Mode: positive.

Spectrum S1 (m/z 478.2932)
mz = 95.0874 height = 810,
mz = 97.1017 height = 1043 assignment = C7H13+,
mz = 98.9968 height = 415,
mz = 105.0729 height = 1684,
mz = 107.0825 height = 446,
mz = 123.1010 height = 352,
mz = 123.1196 height = 1018,
mz = 135.1150 height = 716,
mz = 137.0964 height = 478 assignment = C9H13O+,
mz = 149.0919 height = 415,
mz = 164.1524 height = 453,
mz = 171.1238 height = 559,
mz = 173.0237 height = 484,
mz = 173.0997 height = 415,
mz = 207.1060 height = 515,
mz = 208.0348 height = 597 assignment = C6H11NO5P+,
mz = 237.1785 height = 534,
mz = 243.1208 height = 610,
mz = 245.2301 height = 496,
mz = 263.2350 height = 352,
mz = 273.0892 height = 409,
mz = 291.2094 height = 521 assignment = C15H32O3P+,
mz = 296.2034 height = 515,
mz = 306.2775 height = 723 assignment = C20H36NO+,
mz = 335.1523 height = 490,
mz = 337.2721 height = 9999 assignment = C21H37O3+,
mz = 338.2754 height = 2313,
mz = 339.2971 height = 584,
mz = 341.2071 height = 446 assignment = C15H34O6P+,
mz = 400.0314 height = 465,
mz = 407.0666 height = 459,
mz = 411.1302 height = 377,
mz = 417.1417 height = 402,
mz = 417.2241 height = 622,
mz = 443.2452 height = 365,
mz = 453.2276 height = 471
-> LPE 18:2, C23H44NO7P, [M+H]+; lysophosphatidylethanolamine by its class-specific fragments. Observed at 344 s.

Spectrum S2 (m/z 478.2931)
mz = 95.0847 height = 760 assignment = C7H11+,
mz = 98.9878 height = 1393,
mz = 107.0910 height = 393,
mz = 109.1050 height = 675,
mz = 119.0883 height = 1104,
mz = 131.0859 height = 521 assignment = C10H11+,
mz = 133.1022 height = 632 assignment = C10H13+,
mz = 135.1231 height = 577,
mz = 137.1323 height = 454 assignment = C10H17+,
mz = 139.1170 height = 399,
mz = 151.1468 height = 417 assignment = C11H19+,
mz = 161.1332 height = 1012 assignment = C12H17+,
mz = 165.0316 height = 1135 assignment = C5H10O4P+,
mz = 168.1325 height = 754,
mz = 175.1629 height = 423,
mz = 177.1674 height = 472,
mz = 185.1321 height = 693 assignment = C14H17+,
mz = 208.1773 height = 865,
mz = 216.0596 height = 1080,
mz = 245.2184 height = 540,
mz = 255.2893 height = 528,
mz = 263.2049 height = 589,
mz = 297.1270 height = 521,
mz = 306.2828 height = 4201,
mz = 307.2563 height = 399,
mz = 307.2805 height = 589,
mz = 319.2687 height = 478,
mz = 321.1091 height = 718 assignment = C13H22O7P+,
mz = 333.0835 height = 491,
mz = 337.2729 height = 9999 assignment = C21H37O3+,
mz = 338.2753 height = 2956,
mz = 339.2745 height = 417,
mz = 365.0139 height = 718,
mz = 387.1791 height = 448,
mz = 405.1534 height = 497,
mz = 428.6625 height = 601
-> LPE 18:2, C23H44NO7P, [M+H]+; lysophosphatidylethanolamine by its class-specific fragments. Observed at 350 s.

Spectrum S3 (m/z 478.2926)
mz = 95.0860 height = 582 assignment = C7H11+,
mz = 109.0982 height = 1130,
mz = 128.9731 height = 1540 assignment = C4H2O3P+,
mz = 142.0256 height = 1472 assignment = C2H9NO4P+,
mz = 147.1181 height = 1369,
mz = 163.1087 height = 1438,
mz = 173.0235 height = 1199,
mz = 173.0962 height = 1267 assignment = C12H13O+,
mz = 188.1497 height = 1438,
mz = 195.0871 height = 1576,
mz = 237.0746 height = 685,
mz = 241.0125 height = 2037,
mz = 243.0643 height = 890,
mz = 253.1418 height = 1027 assignment = C14H21O4+,
mz = 263.2366 height = 959 assignment = C18H31O+,
mz = 269.1098 height = 1712,
mz = 271.1078 height = 1695,
mz = 280.1432 height = 1284,
mz = 290.9291 height = 1438,
mz = 306.2802 height = 3203 assignment = C20H36NO+,
mz = 307.2889 height = 1182,
mz = 310.1994 height = 479 assignment = C17H28NO4+,
mz = 333.1063 height = 959,
mz = 336.9406 height = 736,
mz = 337.2697 height = 9999,
mz = 338.2786 height = 2500 assignment = C17H41NO3P+,
mz = 339.2888 height = 1199 assignment = C21H39O3+,
mz = 353.1877 height = 925,
mz = 365.1949 height = 856,
mz = 377.1845 height = 873,
mz = 476.2470 height = 1061
-> Lipid: LPE 18:2 (C23H44NO7P, [M+H]+). Observed at 351 s.

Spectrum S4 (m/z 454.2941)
mz = 98.9836 height = 1391 assignment = H4O4P+,
mz = 124.0158 height = 701 assignment = C2H7NO3P+,
mz = 129.0873 height = 380,
mz = 135.1168 height = 417 assignment = C10H15+,
mz = 136.1235 height = 423,
mz = 139.1106 height = 380,
mz = 142.0357 height = 573,
mz = 147.0475 height = 428,
mz = 155.0120 height = 503,
mz = 157.0688 height = 525,
mz = 159.1135 height = 380,
mz = 161.0940 height = 455,
mz = 175.1237 height = 4160,
mz = 176.1292 height = 931,
mz = 184.0757 height = 439,
mz = 184.1159 height = 541,
mz = 195.1486 height = 412,
mz = 202.1663 height = 514,
mz = 211.0989 height = 385,
mz = 216.0679 height = 375,
mz = 222.2306 height = 396,
mz = 223.0141 height = 530,
mz = 239.1620 height = 476 assignment = C14H23O3+,
mz = 257.2463 height = 535 assignment = C16H33O2+,
mz = 279.2278 height = 444,
mz = 282.2784 height = 1295 assignment = C18H36NO+,
mz = 283.2714 height = 439,
mz = 283.8475 height = 525,
mz = 296.1962 height = 385,
mz = 301.1443 height = 428,
mz = 313.2737 height = 9999 assignment = C19H37O3+,
mz = 314.2274 height = 487,
mz = 314.2774 height = 3537,
mz = 318.2185 height = 439 assignment = C16H33NO3P+,
mz = 347.0535 height = 514,
mz = 352.0824 height = 498
-> [M+H]+ of LPE 16:0, C21H44NO7P (rule-based lipid annotation). Observed at 359 s.

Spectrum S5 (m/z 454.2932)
mz = 95.0860 height = 1111 assignment = C7H11+,
mz = 97.1004 height = 542 assignment = C7H13+,
mz = 98.9838 height = 468 assignment = H4O4P+,
mz = 109.0988 height = 739,
mz = 111.1162 height = 350,
mz = 116.0712 height = 367,
mz = 125.1306 height = 491,
mz = 143.0003 height = 412,
mz = 155.0096 height = 1117 assignment = C3H8O5P+,
mz = 159.1306 height = 621,
mz = 172.0530 height = 485,
mz = 175.1255 height = 2370,
mz = 175.8894 height = 632,
mz = 190.1214 height = 406 assignment = C12H16NO+,
mz = 198.0502 height = 446,
mz = 216.0585 height = 367,
mz = 219.1864 height = 457,
mz = 221.2255 height = 564 assignment = C16H29+,
mz = 224.1510 height = 474,
mz = 231.0801 height = 429,
mz = 239.2393 height = 1151,
mz = 249.1030 height = 361,
mz = 250.1840 height = 446,
mz = 251.1429 height = 581,
mz = 259.1212 height = 553,
mz = 279.2350 height = 542,
mz = 282.2773 height = 2392 assignment = C18H36NO+,
mz = 313.2729 height = 9999 assignment = C19H37O3+,
mz = 314.2805 height = 1061,
mz = 315.2719 height = 395,
mz = 327.1609 height = 463,
mz = 337.1517 height = 525,
mz = 345.1331 height = 367,
mz = 371.0458 height = 496,
mz = 373.0004 height = 355,
mz = 399.1922 height = 429
-> Lipid: LPE 16:0 (C21H44NO7P, [M+H]+). Observed at 360 s.

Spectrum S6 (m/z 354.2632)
mz = 109.0667 height = 1240,
mz = 109.1007 height = 1717 assignment = C8H13+,
mz = 110.9254 height = 922,
mz = 111.0557 height = 1017,
mz = 119.0853 height = 1542 assignment = C9H11+,
mz = 131.0536 height = 1081,
mz = 136.1080 height = 1097,
mz = 137.0874 height = 1653,
mz = 147.0794 height = 1399 assignment = C10H11O+,
mz = 164.1022 height = 1621,
mz = 165.0932 height = 1955,
mz = 178.1210 height = 1304 assignment = C11H16NO+,
mz = 182.1182 height = 9999 assignment = C10H16NO2+,
mz = 183.1024 height = 1686 assignment = C10H15O3+,
mz = 194.0462 height = 843,
mz = 196.1343 height = 1319 assignment = C11H18NO2+,
mz = 200.1276 height = 7216 assignment = C10H18NO3+,
mz = 201.1360 height = 1081,
mz = 213.0122 height = 747,
mz = 223.1596 height = 1001,
mz = 224.1350 height = 843,
mz = 227.1977 height = 1431,
mz = 239.0712 height = 890,
mz = 242.1358 height = 620,
mz = 243.1366 height = 1001,
mz = 243.9449 height = 890,
mz = 244.1616 height = 1446,
mz = 245.0582 height = 954,
mz = 257.0211 height = 826,
mz = 264.0787 height = 763,
mz = 267.1793 height = 620,
mz = 294.2378 height = 970,
mz = 296.3007 height = 875,
mz = 303.1973 height = 620,
mz = 312.2542 height = 2401 assignment = C18H34NO3+,
mz = 313.2095 height = 1272
-> Ion formula C20H36NO4+; adduct and structure open. Confidence 0.99. Observed at 370 s.

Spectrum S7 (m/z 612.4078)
mz = 100.0781 height = 469,
mz = 104.0651 height = 413,
mz = 143.1215 height = 688,
mz = 171.1037 height = 568,
mz = 183.1523 height = 2763,
mz = 201.1628 height = 1136 assignment = C15H21+,
mz = 210.9900 height = 452,
mz = 211.1471 height = 8246 assignment = C16H19+,
mz = 212.1486 height = 568,
mz = 214.1207 height = 934,
mz = 214.1619 height = 766,
mz = 215.1418 height = 934 assignment = C15H19O+,
mz = 268.2056 height = 718 assignment = C19H26N+,
mz = 295.2111 height = 538,
mz = 296.1962 height = 9999 assignment = C15H26N3O3+,
mz = 297.2031 height = 1445,
mz = 323.2532 height = 512,
mz = 324.2318 height = 3188 assignment = C22H30NO+,
mz = 325.2266 height = 1850 assignment = C21H29N2O+,
mz = 339.0951 height = 430,
mz = 353.2576 height = 645,
mz = 357.0703 height = 409,
mz = 381.2526 height = 2917,
mz = 382.2527 height = 796,
mz = 384.2624 height = 426 assignment = C18H34N5O4+,
mz = 409.2871 height = 1080,
mz = 410.2925 height = 1024,
mz = 424.2590 height = 430,
mz = 453.7583 height = 654,
mz = 509.3009 height = 1037,
mz = 593.9707 height = 417,
mz = 594.3104 height = 447,
mz = 594.4083 height = 564,
mz = 610.3707 height = 2272,
mz = 610.8792 height = 1888,
mz = 612.4083 height = 1428 assignment = C29H54N7O7+ (precursor)
-> Ion formula C29H54N7O7+; adduct and structure open. Confidence 0.90. Observed at 370 s.

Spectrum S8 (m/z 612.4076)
mz = 95.9429 height = 334,
mz = 183.1502 height = 3208 assignment = C10H19N2O+,
mz = 201.1655 height = 425,
mz = 211.1459 height = 6694 assignment = C16H19+,
mz = 212.1477 height = 1167,
mz = 214.1224 height = 432 assignment = C14H16NO+,
mz = 214.1579 height = 536 assignment = C15H20N+,
mz = 215.1419 height = 610 assignment = C15H19O+,
mz = 216.1424 height = 756,
mz = 232.1649 height = 539 assignment = C10H22N3O3+,
mz = 284.2017 height = 421,
mz = 295.2238 height = 368,
mz = 296.1981 height = 9999,
mz = 297.2043 height = 2215,
mz = 298.2012 height = 654,
mz = 299.1782 height = 449,
mz = 317.2142 height = 732,
mz = 322.2014 height = 351,
mz = 324.2310 height = 1842 assignment = C22H30NO+,
mz = 325.2247 height = 405,
mz = 365.1541 height = 398,
mz = 379.2374 height = 499,
mz = 381.2508 height = 2871 assignment = C19H33N4O4+,
mz = 408.2154 height = 357,
mz = 410.2928 height = 371,
mz = 434.1067 height = 327,
mz = 441.7583 height = 543,
mz = 479.0638 height = 347,
mz = 487.1453 height = 361,
mz = 491.3041 height = 415,
mz = 492.2977 height = 337,
mz = 509.3029 height = 421 assignment = C24H41N6O6+,
mz = 509.3327 height = 361,
mz = 510.3104 height = 364,
mz = 594.4081 height = 459,
mz = 612.4156 height = 1356
-> Ion formula C29H54N7O7+; adduct and structure open. Confidence 0.90. Observed at 379 s.

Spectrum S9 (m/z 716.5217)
mz = 95.0887 height = 729,
mz = 109.0984 height = 698,
mz = 119.0866 height = 655 assignment = C9H11+,
mz = 123.1154 height = 1257 assignment = C9H15+,
mz = 149.1358 height = 619,
mz = 161.1612 height = 601,
mz = 162.1204 height = 547,
mz = 175.1505 height = 643,
mz = 184.0751 height = 1069 assignment = C12H10NO+,
mz = 213.1339 height = 583,
mz = 217.1337 height = 649,
mz = 228.0748 height = 558,
mz = 239.2416 height = 1784,
mz = 263.2365 height = 759 assignment = C18H31O+,
mz = 264.2497 height = 613,
mz = 282.3064 height = 607,
mz = 305.1955 height = 552,
mz = 306.2765 height = 1482 assignment = C20H36NO+,
mz = 313.2695 height = 686,
mz = 319.2559 height = 729,
mz = 323.1682 height = 528,
mz = 337.2796 height = 1335,
mz = 338.2548 height = 558,
mz = 338.2986 height = 534,
mz = 339.2932 height = 595,
mz = 434.1931 height = 619 assignment = C19H33NO8P+,
mz = 435.2168 height = 619 assignment = C20H36O8P+,
mz = 546.3260 height = 953,
mz = 558.3522 height = 601 assignment = C29H53NO7P+,
mz = 575.5046 height = 9999 assignment = C37H67O4+,
mz = 576.4302 height = 632,
mz = 576.5088 height = 5629 assignment = C33H71NO4P+,
mz = 577.5199 height = 4409 assignment = C37H69O4+,
mz = 578.5167 height = 674,
mz = 669.3374 height = 589,
mz = 713.4818 height = 583
-> Ion formula C39H75NO8P+; adduct and structure open. Likely class: Glycerophospholipids. Confidence 0.99. Observed at 472 s.

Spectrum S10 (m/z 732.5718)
mz = 144.1032 height = 571,
mz = 171.1070 height = 369,
mz = 184.0711 height = 2479,
mz = 185.0742 height = 392,
mz = 236.1489 height = 2009 assignment = C10H22NO5+,
mz = 242.1009 height = 428 assignment = C11H16NO5+,
mz = 290.1213 height = 406 assignment = C12H20NO7+,
mz = 308.2971 height = 382,
mz = 337.1828 height = 521,
mz = 366.2040 height = 456 assignment = C23H28NO3+,
mz = 434.2685 height = 378,
mz = 452.3491 height = 465,
mz = 453.3369 height = 521,
mz = 470.3417 height = 2326,
mz = 470.3840 height = 876 assignment = C27H52NO5+,
mz = 471.3382 height = 1830,
mz = 472.3582 height = 1313 assignment = C26H50NO6+,
mz = 474.3539 height = 760,
mz = 474.3809 height = 1240 assignment = C26H52NO6+,
mz = 475.3744 height = 428 assignment = C30H51O4+,
mz = 481.3813 height = 484,
mz = 492.3751 height = 438,
mz = 498.3675 height = 2383,
mz = 499.3714 height = 862,
mz = 519.8425 height = 373,
mz = 563.5012 height = 369 assignment = C36H67O4+,
mz = 588.5026 height = 382,
mz = 589.4030 height = 406,
mz = 590.5225 height = 369,
mz = 591.5222 height = 1258,
mz = 592.5242 height = 829 assignment = C37H70NO4+,
mz = 637.4941 height = 424,
mz = 675.4164 height = 793,
mz = 676.4171 height = 382,
mz = 729.1356 height = 406,
mz = 732.5759 height = 9999 assignment = C44H78NO7+ (precursor)
-> DGTS or DGTA betaine lipid; DGTS 34:4; C44H77NO7; [M+H]+. Observed at 473 s.

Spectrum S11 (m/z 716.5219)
mz = 95.0865 height = 484 assignment = C7H11+,
mz = 97.1047 height = 509,
mz = 105.0659 height = 296,
mz = 109.1005 height = 922 assignment = C8H13+,
mz = 111.1209 height = 282,
mz = 120.9671 height = 239,
mz = 123.1126 height = 429,
mz = 123.1566 height = 257,
mz = 124.1205 height = 305,
mz = 131.0816 height = 378,
mz = 135.1280 height = 307,
mz = 137.1470 height = 225,
mz = 149.1304 height = 335,
mz = 151.1429 height = 323,
mz = 161.1393 height = 213,
mz = 184.0737 height = 268,
mz = 207.1857 height = 255,
mz = 232.1157 height = 225,
mz = 239.2415 height = 886,
mz = 245.2439 height = 222,
mz = 263.2321 height = 768,
mz = 306.2728 height = 498,
mz = 307.1853 height = 314,
mz = 307.2844 height = 399,
mz = 308.2906 height = 282,
mz = 313.2644 height = 516,
mz = 334.1437 height = 232,
mz = 337.2739 height = 532 assignment = C21H37O3+,
mz = 393.2300 height = 296,
mz = 575.5007 height = 9999 assignment = C37H67O4+,
mz = 576.5073 height = 4348 assignment = C33H71NO4P+,
mz = 577.5065 height = 2007,
mz = 578.5135 height = 424,
mz = 603.3481 height = 227,
mz = 658.4158 height = 225,
mz = 716.5215 height = 330 assignment = C39H75NO8P+ (precursor)
-> Level 3: PE 34:2 | C39H74NO8P | [M+H]+. Observed at 480 s.

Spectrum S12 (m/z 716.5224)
mz = 95.0849 height = 600 assignment = C7H11+,
mz = 96.0884 height = 311,
mz = 109.1042 height = 604,
mz = 111.1185 height = 249,
mz = 121.0978 height = 384,
mz = 123.1163 height = 689 assignment = C9H15+,
mz = 133.1033 height = 512,
mz = 137.1308 height = 231,
mz = 138.1362 height = 243,
mz = 147.1209 height = 285,
mz = 148.1252 height = 251,
mz = 149.1363 height = 261,
mz = 153.1284 height = 209,
mz = 161.1320 height = 657 assignment = C12H17+,
mz = 163.1482 height = 285,
mz = 175.1479 height = 227,
mz = 184.0661 height = 215,
mz = 187.0247 height = 215,
mz = 189.1627 height = 448 assignment = C14H21+,
mz = 210.0873 height = 211,
mz = 239.2365 height = 1277 assignment = C16H31O+,
mz = 240.2391 height = 235,
mz = 263.2394 height = 1006,
mz = 265.2475 height = 279,
mz = 282.2836 height = 458,
mz = 306.2764 height = 1106 assignment = C20H36NO+,
mz = 313.2721 height = 490 assignment = C19H37O3+,
mz = 319.2393 height = 223,
mz = 337.2694 height = 669,
mz = 451.2332 height = 225,
mz = 575.5014 height = 9999 assignment = C37H67O4+,
mz = 576.5046 height = 4043,
mz = 577.5058 height = 2007,
mz = 578.4792 height = 249,
mz = 578.5266 height = 370,
mz = 671.4253 height = 209
-> Fragments are those of a phosphatidylethanolamine. Mass fits PE 34:2, C39H74NO8P, as [M+H]+. Observed at 485 s.

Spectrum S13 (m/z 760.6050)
mz = 105.0673 height = 360,
mz = 130.0877 height = 387,
mz = 144.1024 height = 295,
mz = 162.1123 height = 475 assignment = C7H16NO3+,
mz = 184.0761 height = 9174,
mz = 185.0822 height = 1055,
mz = 185.1072 height = 334,
mz = 220.1323 height = 331,
mz = 236.1491 height = 3119 assignment = C10H22NO5+,
mz = 237.1637 height = 346,
mz = 239.0907 height = 313,
mz = 332.1944 height = 310,
mz = 365.3826 height = 328,
mz = 478.3742 height = 366,
mz = 480.3703 height = 2966 assignment = C28H50NO5+,
mz = 481.3790 height = 925,
mz = 482.3843 height = 443,
mz = 496.3728 height = 940,
mz = 497.4018 height = 437 assignment = C33H53O3+,
mz = 498.3835 height = 9999,
mz = 499.3895 height = 2401,
mz = 500.3930 height = 298,
mz = 501.4029 height = 668,
mz = 505.3000 height = 313,
mz = 575.5193 height = 1799 assignment = C34H71O6+,
mz = 576.5164 height = 1586 assignment = C33H70NO6+,
mz = 577.5251 height = 1143,
mz = 578.5202 height = 402,
mz = 617.5610 height = 334,
mz = 618.5896 height = 440,
mz = 619.5710 height = 390,
mz = 620.5724 height = 490 assignment = C43H74NO+,
mz = 757.5333 height = 629,
mz = 758.0306 height = 461,
mz = 758.4769 height = 416,
mz = 758.6144 height = 2933
-> DGTS 36:4, C46H81NO7, [M+H]+; DGTS or DGTA betaine lipid by its class-specific fragments. Sum composition; the individual chains are not resolved. Observed at 511 s.

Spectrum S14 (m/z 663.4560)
mz = 307.1159 height = 131,
mz = 327.0585 height = 101,
mz = 327.1019 height = 152,
mz = 328.1020 height = 105,
mz = 363.1854 height = 193,
mz = 383.1422 height = 899 assignment = C22H24O4P+,
mz = 384.1303 height = 388,
mz = 439.2018 height = 3010 assignment = C26H32O4P+,
mz = 439.2926 height = 154,
mz = 440.1965 height = 832,
mz = 495.2643 height = 9999 assignment = C30H40O4P+,
mz = 496.2692 height = 2649,
mz = 496.3505 height = 240,
mz = 497.2818 height = 444,
mz = 497.3542 height = 175,
mz = 551.3250 height = 5566 assignment = C34H48O4P+,
mz = 552.3360 height = 1894,
mz = 553.3287 height = 439,
mz = 607.3825 height = 1866,
mz = 608.3425 height = 242,
mz = 608.3885 height = 586,
mz = 609.3964 height = 227,
mz = 661.4960 height = 137,
mz = 663.4637 height = 339
-> Level 2: Tris(2,4-di-tert-butylphenyl)phosphate | C42H63O4P | [M+H]+ | CC(C)(C)c1ccc(OP(=O)(Oc2ccc(C(C)(C)C)cc2C(C)(C)C)Oc2ccc(C(C)(C)C)cc2C(C)(C)C)c(C(C)(C)C)c1. Belongs to Organic acids and derivatives / Organic phosphoric acids and derivatives. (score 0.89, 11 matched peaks). Observed at 621 s.

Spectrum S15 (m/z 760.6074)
mz = 137.0940 height = 280,
mz = 142.1167 height = 262,
mz = 145.1081 height = 501,
mz = 162.1124 height = 299 assignment = C7H16NO3+,
mz = 176.9904 height = 324,
mz = 235.9732 height = 249,
mz = 236.1493 height = 1753 assignment = C10H22NO5+,
mz = 237.1461 height = 473 assignment = C14H21O3+,
mz = 299.0590 height = 389,
mz = 391.2764 height = 355,
mz = 392.2316 height = 271,
mz = 420.3399 height = 271,
mz = 436.3997 height = 308,
mz = 437.3914 height = 265,
mz = 480.3599 height = 1977,
mz = 481.3647 height = 461,
mz = 482.3613 height = 377,
mz = 496.3496 height = 1221,
mz = 498.3752 height = 6699 assignment = C28H52NO6+,
mz = 499.3758 height = 2702,
mz = 500.3716 height = 539 assignment = C31H50NO4+,
mz = 667.7127 height = 283,
mz = 670.5347 height = 293 assignment = C42H72NO5+,
mz = 671.5141 height = 3969,
mz = 672.5159 height = 1857,
mz = 672.6129 height = 283,
mz = 673.4717 height = 249,
mz = 673.5192 height = 545,
mz = 673.5551 height = 364,
mz = 674.5417 height = 274,
mz = 684.5525 height = 1171 assignment = C43H74NO5+,
mz = 685.5413 height = 507 assignment = C43H73O6+,
mz = 686.5565 height = 405,
mz = 756.9916 height = 395,
mz = 758.5712 height = 1993,
mz = 760.5970 height = 9999
-> Lipid: DGTS 36:4 (C46H81NO7, [M+H]+). Observed at 702 s.

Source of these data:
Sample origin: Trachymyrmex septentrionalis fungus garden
Mass spectrometer: maXis
Preparation in this study: Fungus garden extracted with DCM:MeOH 2:1; UPLC on Kinetex 1.7 um C18 column (50x2.1 mm) with maXis Q-TOF (Bruker) ESI MS/MS.
Material: fungus garden
Method: C18 UHPLC, maXis Q-TOF ESI
Extract: DCM:MeOH 2:1
Title: 20180213 NSF FGA metadata MassIVE
Keywords: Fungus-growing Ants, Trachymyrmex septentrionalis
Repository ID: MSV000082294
